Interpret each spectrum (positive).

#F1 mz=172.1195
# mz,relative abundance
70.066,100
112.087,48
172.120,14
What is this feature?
Main product ions: 112.087 C5H10N3+, 70.066 C4H8N+. The ion is C6H14N5O+. RT = 17 s

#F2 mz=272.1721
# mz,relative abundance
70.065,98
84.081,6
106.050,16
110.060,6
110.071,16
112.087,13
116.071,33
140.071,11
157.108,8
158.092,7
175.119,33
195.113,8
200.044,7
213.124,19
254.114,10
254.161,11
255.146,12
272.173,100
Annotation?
Fragments: 213.124 C10H17N2O3+, 175.119 C6H15N4O2+, 116.071 C5H10NO2+, 110.071 C5H8N3+, 106.050 C3H8NO3+, 70.065 C4H8N+. Ion C11H22N5O3+, likely [M+H]+ of C11H21N5O3; structure open. Likely class: Carboxylic acids and derivatives. RT = 20 s.
Chance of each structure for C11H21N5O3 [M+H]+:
  NC(N)=NCCCC(N)C(=O)N1CCCC1C(=O)O: 40%
  Prolylarginine, N=C(N)NCCCC(NC(=O)C1CCCN1)C(=O)O: 7%
  none of these: 53%

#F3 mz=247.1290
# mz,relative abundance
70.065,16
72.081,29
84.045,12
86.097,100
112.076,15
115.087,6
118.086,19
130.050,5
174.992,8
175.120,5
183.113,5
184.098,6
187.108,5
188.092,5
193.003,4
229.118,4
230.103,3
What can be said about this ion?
Main product ions: 118.086 C5H12NO2+, 86.097 C5H12N+, 72.081 C4H10N+. Ion C10H19N2O5+, likely [M+H]+ of C10H18N2O5; structure open. Likely class: Carboxylic acids and derivatives. RT = 21 s.
Chance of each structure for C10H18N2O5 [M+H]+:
  Ile-Asp, CCC(C)C(N)C(=O)NC(CC(=O)O)C(=O)O: 14%
  Leu-Asp, CC(C)CC(N)C(=O)NC(CC(=O)O)C(=O)O: 12%
  Asp-Ile, CCC(C)C(NC(=O)C(N)CC(=O)O)C(=O)O: 3%
  none of these: 71%

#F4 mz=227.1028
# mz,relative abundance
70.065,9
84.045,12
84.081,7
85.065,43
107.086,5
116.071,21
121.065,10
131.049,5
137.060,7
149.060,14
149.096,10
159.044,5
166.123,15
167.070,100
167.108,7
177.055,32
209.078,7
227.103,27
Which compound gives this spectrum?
Fragment formulas: 167.070 C9H11O3+, 149.060 C9H9O2+, 116.071 C5H10NO2+, 85.065 C5H9O+. The ion is C10H15N2O4+. RT = 21 s

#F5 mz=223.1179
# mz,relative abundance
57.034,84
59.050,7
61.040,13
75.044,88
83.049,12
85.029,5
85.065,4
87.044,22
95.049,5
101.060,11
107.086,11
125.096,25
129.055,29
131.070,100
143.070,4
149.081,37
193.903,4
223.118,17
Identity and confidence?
Fragments: 149.081 C6H13O4+, 131.070 C6H11O3+, 75.044 C3H7O2+, 57.034 C3H5O+. Ion C9H19O6+, likely [M+H]+ of C9H18O6; structure open. RT = 24 s.
Chance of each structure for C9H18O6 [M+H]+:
  OCC(O)COCC1COC(CO)CO1: 16%
  OCC(O)COCC(O)COCC1CO1 (in silico): 7%
  3-[3-hydroxy-2-(oxiran-2-ylmethoxy)propoxy]propane-1,2-diol, OCC(O)COCC(CO)OCC1CO1: 7%
  OCC(O)COCC1COCC(CO)O1: 4%
  none of these: 66%

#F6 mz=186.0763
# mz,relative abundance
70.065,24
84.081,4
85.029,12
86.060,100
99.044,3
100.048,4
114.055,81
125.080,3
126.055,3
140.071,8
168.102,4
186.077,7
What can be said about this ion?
Assigned ions: 114.055 C5H8NO2+, 86.060 C4H8NO+, 85.029 C4H5O2+, 70.065 C4H8N+. Ion C8H12NO4+, likely [M+H]+ of C8H11NO4; structure open. RT = 25 s

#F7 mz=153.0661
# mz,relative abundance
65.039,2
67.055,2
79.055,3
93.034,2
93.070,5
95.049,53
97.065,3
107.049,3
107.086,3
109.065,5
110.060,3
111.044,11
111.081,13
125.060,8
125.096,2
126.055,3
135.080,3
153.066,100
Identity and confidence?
Assigned ions: 111.044 C6H7O2+, 95.049 C6H7O+, 79.055 C6H7+. Ion C7H9N2O2+, likely [M+H]+ of C7H8N2O2; structure open. RT = 25 s.
Chance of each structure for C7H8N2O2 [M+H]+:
  N1-Methyl-2-pyridone-5-carboxamide, Cn1cc(C(N)=O)ccc1=O: 26%
  none of these: 74%

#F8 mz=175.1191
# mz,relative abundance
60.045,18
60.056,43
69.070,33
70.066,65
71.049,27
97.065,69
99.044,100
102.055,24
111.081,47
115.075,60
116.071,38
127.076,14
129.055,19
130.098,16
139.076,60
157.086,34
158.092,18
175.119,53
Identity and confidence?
Fragment formulas: 116.071 C5H10NO2+, 70.066 C4H8N+. Ion C6H15N4O2+, likely [M+H]+ of C6H14N4O2; structure open. RT = 31 s.
Chance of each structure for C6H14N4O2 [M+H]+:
  Arginine, NC(N)=NCCCC(N)C(=O)O: 31%
  none of these: 69%

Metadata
Organism: Homo sapiens
Acquired on: Q Exactive
Study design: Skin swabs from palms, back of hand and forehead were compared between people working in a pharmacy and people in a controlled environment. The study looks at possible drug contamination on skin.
Run details: material: skin swab
Data set: Pharm vs Control Skin study
MassIVE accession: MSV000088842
